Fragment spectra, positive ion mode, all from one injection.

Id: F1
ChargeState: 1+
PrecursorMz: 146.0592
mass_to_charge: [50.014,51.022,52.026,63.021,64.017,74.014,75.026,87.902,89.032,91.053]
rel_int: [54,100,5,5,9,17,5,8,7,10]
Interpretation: Composition C9H8NO+; not identified further. Confidence 0.98. It comes off at 1.1 min.
Peak formulas, by exact mass: m/z 51.022 C4H3+ (C5H5NO lost) | m/z 64.017 C4H2N+ (C5H6O lost) | m/z 91.053 C7H7+ (C2HNO lost)

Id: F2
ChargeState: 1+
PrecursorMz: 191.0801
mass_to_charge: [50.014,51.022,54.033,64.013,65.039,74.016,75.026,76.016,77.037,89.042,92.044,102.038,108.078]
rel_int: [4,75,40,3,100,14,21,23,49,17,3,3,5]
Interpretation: C10H11N2O2+; most likely C10H10N2O2 as [M+H]+. No structure assigned. Confidence 0.92. It comes off at 1.1 min.
Peak formulas, by exact mass: m/z 51.022 C4H3+ | m/z 54.033 C3H4N+ | m/z 65.039 C5H5+

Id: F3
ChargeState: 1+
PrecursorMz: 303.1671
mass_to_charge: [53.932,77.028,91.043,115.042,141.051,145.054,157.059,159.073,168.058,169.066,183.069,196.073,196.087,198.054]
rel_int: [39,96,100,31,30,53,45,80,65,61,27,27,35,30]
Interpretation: Unknown. It comes off at 1.2 min.

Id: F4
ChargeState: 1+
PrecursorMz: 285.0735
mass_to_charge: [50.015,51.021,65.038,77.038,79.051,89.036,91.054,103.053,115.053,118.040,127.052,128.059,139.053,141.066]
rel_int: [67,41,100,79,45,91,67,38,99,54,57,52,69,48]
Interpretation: C16H13O5+; most likely C16H12O5 as [M+H]+. No structure assigned. Confidence 0.97. It comes off at 1.5 min.
Chance of each structure for C16H12O5 [M+H]+: Glycitein, COc1cc2c(=O)c(-c3ccc(O)cc3)coc2cc1O, p=27% | none of these, p=73%
Peak formulas, by exact mass: m/z 51.021 C4H3+ | m/z 65.038 C5H5+ | m/z 77.038 C6H5+ | m/z 91.054 C7H7+ | m/z 103.053 C8H7+ | m/z 115.053 C9H7+ | m/z 139.053 C11H7+

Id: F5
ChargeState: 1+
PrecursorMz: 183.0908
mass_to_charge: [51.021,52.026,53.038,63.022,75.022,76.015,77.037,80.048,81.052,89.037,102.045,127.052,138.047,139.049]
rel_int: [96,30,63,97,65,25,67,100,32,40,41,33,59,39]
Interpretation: Ion formula probably C12H11N2+. Confidence 0.57. It comes off at 1.8 min.
Peak formulas, by exact mass: m/z 51.021 C4H3+ | m/z 53.038 C4H5+ | m/z 63.022 C5H3+ | m/z 77.037 C6H5+ | m/z 80.048 C5H6N+ | m/z 89.037 C7H5+ (C5H6N2 lost)

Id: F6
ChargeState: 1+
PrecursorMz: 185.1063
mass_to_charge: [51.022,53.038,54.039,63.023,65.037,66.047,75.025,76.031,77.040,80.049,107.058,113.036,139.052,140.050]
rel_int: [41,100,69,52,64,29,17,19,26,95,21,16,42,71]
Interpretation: C12H13N2+; most likely C12H12N2 as [M+H]+. No structure assigned. Confidence 0.98. It comes off at 1.9 min.
Peak formulas, by exact mass: m/z 51.022 C4H3+ | m/z 53.038 C4H5+ | m/z 63.023 C5H3+ | m/z 65.037 C5H5+ | m/z 77.040 C6H5+ | m/z 80.049 C5H6N+ | m/z 139.052 C11H7+ (CH6N2 lost) | m/z 140.050 C10H6N+ (C2H7N lost)

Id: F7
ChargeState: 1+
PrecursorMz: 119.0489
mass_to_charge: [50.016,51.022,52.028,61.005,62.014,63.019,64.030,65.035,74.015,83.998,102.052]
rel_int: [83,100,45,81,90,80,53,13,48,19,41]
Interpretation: C8H7O+; most likely C8H6O as [M+H]+. No structure assigned. Confidence 0.90. It comes off at 2.3 min.
Peak formulas, by exact mass: m/z 51.022 C4H3+ (C4H4O lost)

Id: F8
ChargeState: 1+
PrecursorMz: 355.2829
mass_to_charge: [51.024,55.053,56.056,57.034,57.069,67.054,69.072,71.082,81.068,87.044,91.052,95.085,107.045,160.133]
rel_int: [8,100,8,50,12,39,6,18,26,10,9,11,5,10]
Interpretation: Composition C21H39O4+; not identified further. Confidence 1.00. It comes off at 2.5 min.
Peak formulas, by exact mass: m/z 51.024 C4H3+ | m/z 55.053 C4H7+ | m/z 57.034 C3H5O+ | m/z 57.069 C4H9+ | m/z 67.054 C5H7+ | m/z 87.044 C4H7O2+ | m/z 91.052 C7H7+ | m/z 95.085 C7H11+

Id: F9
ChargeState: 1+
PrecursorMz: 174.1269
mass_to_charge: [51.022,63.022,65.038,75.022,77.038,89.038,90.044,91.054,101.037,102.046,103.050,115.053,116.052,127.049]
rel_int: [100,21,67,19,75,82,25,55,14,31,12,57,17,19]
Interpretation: Composition C12H16N+; not identified further. Confidence 1.00. It comes off at 2.5 min.
Peak formulas, by exact mass: m/z 51.022 C4H3+ | m/z 63.022 C5H3+ | m/z 65.038 C5H5+ | m/z 77.038 C6H5+ (C6H11N lost) | m/z 89.038 C7H5+ (C5H11N lost) | m/z 91.054 C7H7+ (C5H9N lost) | m/z 101.037 C8H5+ (C4H11N lost) | m/z 115.053 C9H7+ (C3H9N lost)

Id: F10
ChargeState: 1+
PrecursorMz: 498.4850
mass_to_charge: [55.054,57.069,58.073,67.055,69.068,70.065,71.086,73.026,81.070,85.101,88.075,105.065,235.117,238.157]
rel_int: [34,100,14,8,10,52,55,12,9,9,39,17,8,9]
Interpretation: Composition C31H64NO3+; not identified further. Confidence 0.93. It comes off at 2.9 min.
Peak formulas, by exact mass: m/z 55.054 C4H7+ | m/z 57.069 C4H9+ | m/z 67.055 C5H7+ | m/z 69.068 C5H9+ | m/z 71.086 C5H11+ | m/z 81.070 C6H9+ | m/z 85.101 C6H13+

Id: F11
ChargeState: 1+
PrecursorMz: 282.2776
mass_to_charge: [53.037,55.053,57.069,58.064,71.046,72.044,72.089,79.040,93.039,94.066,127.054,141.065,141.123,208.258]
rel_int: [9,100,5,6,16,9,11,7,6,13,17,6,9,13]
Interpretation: Composition C18H36NO+; not identified further. May be an in-source fragment. Confidence 0.94. It comes off at 2.9 min.
Peak formulas, by exact mass: m/z 53.037 C4H5+ | m/z 55.053 C4H7+ | m/z 57.069 C4H9+ | m/z 58.064 C3H8N+ | m/z 72.044 C3H6NO+ | m/z 94.066 C6H8N+

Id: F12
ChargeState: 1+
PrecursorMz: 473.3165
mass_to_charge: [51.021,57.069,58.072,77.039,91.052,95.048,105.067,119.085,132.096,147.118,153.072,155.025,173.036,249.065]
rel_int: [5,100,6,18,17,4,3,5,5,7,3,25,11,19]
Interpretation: Composition C29H46O3P+; not identified further. Likely class: Benzene and substituted derivatives. Confidence 0.98. It comes off at 3.2 min.
Peak formulas, by exact mass: m/z 51.021 C4H3+ | m/z 57.069 C4H9+ | m/z 77.039 C6H5+ | m/z 119.085 C9H11+ | m/z 147.118 C11H15+ | m/z 249.065 C13H14O3P+

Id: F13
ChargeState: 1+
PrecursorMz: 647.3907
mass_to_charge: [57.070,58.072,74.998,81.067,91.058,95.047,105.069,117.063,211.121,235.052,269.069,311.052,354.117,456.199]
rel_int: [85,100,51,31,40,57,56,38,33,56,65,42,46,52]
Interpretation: Unknown. It comes off at 3.2 min.

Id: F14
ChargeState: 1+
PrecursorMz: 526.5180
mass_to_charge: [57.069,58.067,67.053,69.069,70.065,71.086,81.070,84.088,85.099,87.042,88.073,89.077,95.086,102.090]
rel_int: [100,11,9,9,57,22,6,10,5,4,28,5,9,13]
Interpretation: Composition C33H68NO3+; not identified further. Confidence 0.96. It comes off at 3.3 min.
Peak formulas, by exact mass: m/z 57.069 C4H9+ | m/z 67.053 C5H7+ | m/z 69.069 C5H9+ | m/z 71.086 C5H11+ | m/z 81.070 C6H9+ | m/z 85.099 C6H13+ | m/z 87.042 C4H7O2+ | m/z 95.086 C7H11+

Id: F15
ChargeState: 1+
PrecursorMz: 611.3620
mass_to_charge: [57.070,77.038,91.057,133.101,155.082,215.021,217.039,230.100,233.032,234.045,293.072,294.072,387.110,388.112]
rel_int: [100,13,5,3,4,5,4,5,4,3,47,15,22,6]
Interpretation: C40H52O3P+; most likely C40H51O3P as [M+H]+. No structure assigned. Likely class: Benzene and substituted derivatives. Confidence 0.97. It comes off at 3.3 min.
Chance of each structure for C40H51O3P [M+H]+: CC(C)(C)c1ccc(OP(=O)(Oc2ccc(C(C)(C)C)cc2C(C)(C)C)c2ccc(-c3ccccc3)cc2)c(C(C)(C)C)c1, p=7% | CC(C)(C)c1ccc(OP(Oc2ccccc2-c2ccccc2)Oc2ccc(C(C)(C)C)cc2C(C)(C)C)c(C(C)(C)C)c1 (in silico), p=5% | CC(C)(C)c1ccc(OP(Oc2ccc(-c3ccccc3)cc2)Oc2ccc(C(C)(C)C)cc2C(C)(C)C)c(C(C)(C)C)c1 (in silico), p=3% | none of these, p=85%
Peak formulas, by exact mass: m/z 57.070 C4H9+ | m/z 77.038 C6H5+ | m/z 155.082 C5H16O3P+ | m/z 387.110 C24H20O3P+

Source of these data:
Sample origin: Antarctic bacteria
Mass spectrometer: Agilent QTOF
This injection: medium: ES
Data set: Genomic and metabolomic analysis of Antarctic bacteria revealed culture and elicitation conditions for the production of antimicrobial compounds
Tags: Metabolome, Antarctic, Bacteria
